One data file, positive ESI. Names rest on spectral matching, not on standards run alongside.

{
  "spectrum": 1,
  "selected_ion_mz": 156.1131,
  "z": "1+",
  "peaks": [[84.0809,7,"C5H10N+ loss of C2H4N2O"],[85.0649,4,"C5H9O+ loss of C2H5N3"],[86.0965,100,"C5H12N+ loss of C2H2N2O"],[98.0601,9,"C5H8NO+ loss of C2H6N2"],[110.0601,8,"C6H8NO+ loss of CH6N2"],[114.0550,7],[114.0914,20,"C6H12NO+ loss of CH2N2"],[128.1181,23,"C6H14N3+ loss of CO"],[138.0913,16],[156.1137,72,"precursor"]]
}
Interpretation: Ion C7H14N3O+, likely [M+H]+ of C7H13N3O; structure open. Estimated probability 0.96. It comes off at 49 s.
Possible structures for C7H13N3O [M+H]+ (probability): 2-amino-4-(2-methylpropyl)-1,4-dihydroimidazol-5-one, CC(C)CC1N=C(N)NC1=O 0.23 | 2-amino-4-butyl-1,4-dihydroimidazol-5-one, CCCCC1N=C(N)NC1=O 0.08 | 4-imino-5-(2-methylpropyl)imidazolidin-2-one, CC(C)CC1NC(=O)NC1=N 0.04 | something else 0.65

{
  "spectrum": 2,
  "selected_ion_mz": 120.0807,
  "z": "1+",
  "peaks": [[80.0498,1],[91.0543,2,"C7H7+ loss of CH3N"],[92.0495,1,"C6H6N+ loss of C2H4"],[93.0449,1],[93.0700,7,"C7H9+ loss of HCN"],[95.0495,1],[102.0552,1],[103.0543,21,"C8H7+ loss of NH3"],[118.0649,1],[120.0809,100,"precursor"]]
}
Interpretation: Composition C8H10N+; not identified further. Estimated probability 1.00. It comes off at 36 s.

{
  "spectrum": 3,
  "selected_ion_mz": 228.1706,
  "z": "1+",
  "peaks": [[86.0965,28,"C5H12N+ loss of C6H10N2O2"],[115.0866,54,"C5H11N2O+ loss of C6H11NO"],[129.1022,100,"C6H13N2O+ loss of C5H9NO"],[169.1336,9,"C9H17N2O+ loss of C2H5NO"],[183.1130,12,"C9H15N2O2+ loss of C2H7N"],[183.1491,16,"C10H19N2O+ loss of CH3NO"],[210.1241,12],[211.1077,17],[211.1437,13,"C11H19N2O2+ loss of NH3"],[228.1709,17,"precursor"]]
}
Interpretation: Ion C11H22N3O2+, likely [M+H]+ of C11H21N3O2; structure open. Estimated probability 0.81. It comes off at 35 s.

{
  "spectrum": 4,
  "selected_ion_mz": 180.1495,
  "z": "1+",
  "peaks": [[94.0651,4,"C6H8N+ loss of C4H10N2"],[109.0760,2],[111.0917,77,"C6H11N2+ loss of C4H7N"],[120.0808,2],[121.0843,4],[123.0916,3],[135.0551,3],[135.0912,3],[163.1230,12,"C10H15N2+ loss of NH3"],[180.1495,100,"precursor"]]
}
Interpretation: Composition C10H18N3+; not identified further. Estimated probability 0.99. It comes off at 40 s.

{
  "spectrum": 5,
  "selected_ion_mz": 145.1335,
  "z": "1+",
  "peaks": [[84.9598,3],[86.0602,2],[88.1122,100,"C5H14N+ loss of C2H3NO"],[99.0440,1],[100.1122,1],[121.9662,3],[122.0192,9],[127.0865,1],[145.1336,29,"precursor"]]
}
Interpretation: Ion C7H17N2O+, likely [M+H]+ of C7H16N2O; structure open. Estimated probability 0.99. It comes off at 49 s.
Possible structures for C7H16N2O [M+H]+ (probability): 2-amino-N-(3-methylbutyl)acetamide, CC(C)CCNC(=O)CN (in silico) 0.04 | 2-amino-N-(2-methylbutyl)acetamide, CCC(C)CNC(=O)CN (in silico) 0.04 | 2-amino-N-pentylacetamide, CCCCCNC(=O)CN (in silico) 0.03 | something else 0.89

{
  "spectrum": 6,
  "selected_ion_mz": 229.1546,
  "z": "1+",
  "peaks": [[84.0809,7,"C5H10N+ loss of C6H11NO3"],[86.0965,18,"C5H12N+ loss of C6H9NO3"],[112.0757,15,"C6H10NO+ loss of C5H11NO2"],[116.0706,32,"C5H10NO2+ loss of C6H11NO"],[129.1022,10,"C6H13N2O+ loss of C5H8O2"],[130.1059,10],[140.0706,8,"C7H10NO2+ loss of C4H11NO"],[183.1133,7,"C9H15N2O2+ loss of C2H6O"],[183.1491,11,"C10H19N2O+ loss of CH2O2"],[229.1549,100,"precursor"]]
}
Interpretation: Ion C11H21N2O3+, likely [M+H]+ of C11H20N2O3; structure open. Likely class: Carboxylic acids and derivatives. Estimated probability 0.94. It comes off at 37 s.
Possible structures for C11H20N2O3 [M+H]+ (probability): Leucylproline, CC(C)CC(N)C(=O)N1CCCC1C(=O)O 0.05 | Pro-ile, CCC(C)C(NC(=O)C1CCCN1)C(=O)O 0.04 | H-Ile-Pro-OH, CCC(C)C(N)C(=O)N1CCCC1C(=O)O 0.04 | something else 0.87

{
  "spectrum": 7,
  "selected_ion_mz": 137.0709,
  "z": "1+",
  "peaks": [[80.0497,1,"C5H6N+ loss of C2H3NO"],[82.0652,3,"C5H8N+ loss of C2HNO"],[92.0494,1,"C6H6N+ loss of CH3NO"],[94.0651,5,"C6H8N+ loss of HNCO"],[95.0604,5,"C5H7N2+ loss of C2H2O"],[96.0444,2,"C5H6NO+ loss of C2H3N"],[106.0733,2],[109.0760,22,"C6H9N2+ loss of CO"],[110.0600,3,"C6H8NO+ loss of HCN"],[137.0709,100,"precursor"]]
}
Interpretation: Composition C7H9N2O+; not identified further. Estimated probability 1.00. It comes off at 50 s.

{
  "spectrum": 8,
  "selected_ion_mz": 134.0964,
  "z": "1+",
  "peaks": [[91.0543,5,"C7H7+ loss of C2H5N"],[93.0699,5,"C7H9+ loss of C2H3N"],[105.0700,2,"C8H9+ loss of CH3N"],[106.0652,4,"C7H8N+ loss of C2H4"],[107.0606,1],[115.0543,2],[117.0699,14,"C9H9+ loss of NH3"],[119.0730,2],[132.0809,6],[134.0964,100,"precursor"]]
}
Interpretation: Composition C9H12N+; not identified further. Estimated probability 1.00. It comes off at 43 s.

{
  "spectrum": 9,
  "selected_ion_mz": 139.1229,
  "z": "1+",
  "peaks": [[80.0497,8,"C5H6N+ loss of C3H9N"],[94.0652,10,"C6H8N+ loss of C2H7N"],[96.0808,14,"C6H10N+ loss of C2H5N"],[97.0761,5,"C5H9N2+ loss of C3H6"],[98.0601,6],[111.0917,7,"C6H11N2+ loss of C2H4"],[121.0761,11],[122.0601,7],[122.0964,25,"C8H12N+ loss of NH3"],[139.1229,100,"precursor"]]
}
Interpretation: Ion C8H15N2+, likely [M+H]+ of C8H14N2; structure open. Estimated probability 0.91. It comes off at 38 s.

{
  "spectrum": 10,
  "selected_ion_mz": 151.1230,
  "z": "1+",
  "peaks": [[82.0652,1,"C5H8N+ loss of C4H7N"],[87.0442,1],[106.0652,1,"C7H8N+ loss of C2H7N"],[108.0807,3,"C7H10N+ loss of C2H5N"],[109.0760,2,"C6H9N2+ loss of C3H6"],[110.0600,1],[123.0554,1],[123.0916,3,"C7H11N2+ loss of C2H4"],[134.0964,13,"C9H12N+ loss of NH3"],[151.1230,100,"precursor"]]
}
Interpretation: Ion C9H15N2+, likely [M+H]+ of C9H14N2; structure open. Estimated probability 0.72. It comes off at 39 s.

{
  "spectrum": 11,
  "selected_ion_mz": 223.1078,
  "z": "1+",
  "peaks": [[120.0808,100,"C8H10N+ phenylalanine immonium"],[131.0492,2,"C9H7O+ loss of C2H8N2O2"],[149.0599,2,"C9H9O2+ from *C(Cc1ccccc1)C(=O)O"],[166.0863,63,"C9H12NO2+ from *NC(Cc1ccccc1)C(=O)O"],[177.1022,25,"C10H13N2O+ loss of CH2O2"],[185.0822,5],[186.0899,15],[205.0967,2,"C11H13N2O2+ loss of H2O"],[205.1332,2],[223.1068,9,"precursor"]]
}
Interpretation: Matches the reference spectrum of Glycyl-L-phenylalanine. Formula C11H14N2O3, ion [M+H]+, structure C(=O)(O)C(Cc1ccccc1)NC(=O)CN. Regioisomers cannot be ruled out by MS2. Belongs to Organic acids and derivatives > Carboxylic acids and derivatives. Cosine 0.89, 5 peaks. It comes off at 46 s.

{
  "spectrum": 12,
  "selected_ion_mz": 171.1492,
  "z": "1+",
  "peaks": [[84.0809,12,"C5H10N+ loss of C4H9NO"],[86.0965,13,"C5H12N+ loss of C4H7NO"],[89.0710,12,"C3H9N2O+ loss of C6H10"],[112.0758,15,"C6H10NO+ loss of C3H9N"],[126.0914,14,"C7H12NO+ loss of C2H7N"],[129.1022,28,"C6H13N2O+ loss of C3H6"],[143.1180,11,"C7H15N2O+ loss of C2H4"],[154.0863,18],[154.1226,10,"C9H16NO+ loss of NH3"],[171.1491,100,"precursor"]]
}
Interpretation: Ion C9H19N2O+, likely [M+H]+ of C9H18N2O; structure open. Estimated probability 0.96. It comes off at 41 s.

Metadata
Species: Homo sapiens
MS platform: Q Exactive
Material: tooth powder
Extract: methanol-water (1:1)
Method: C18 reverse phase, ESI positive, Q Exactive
Clinical group: no disease reported
Study: phase2 1000 teeth
Keywords: Teeth, Stains
MassIVE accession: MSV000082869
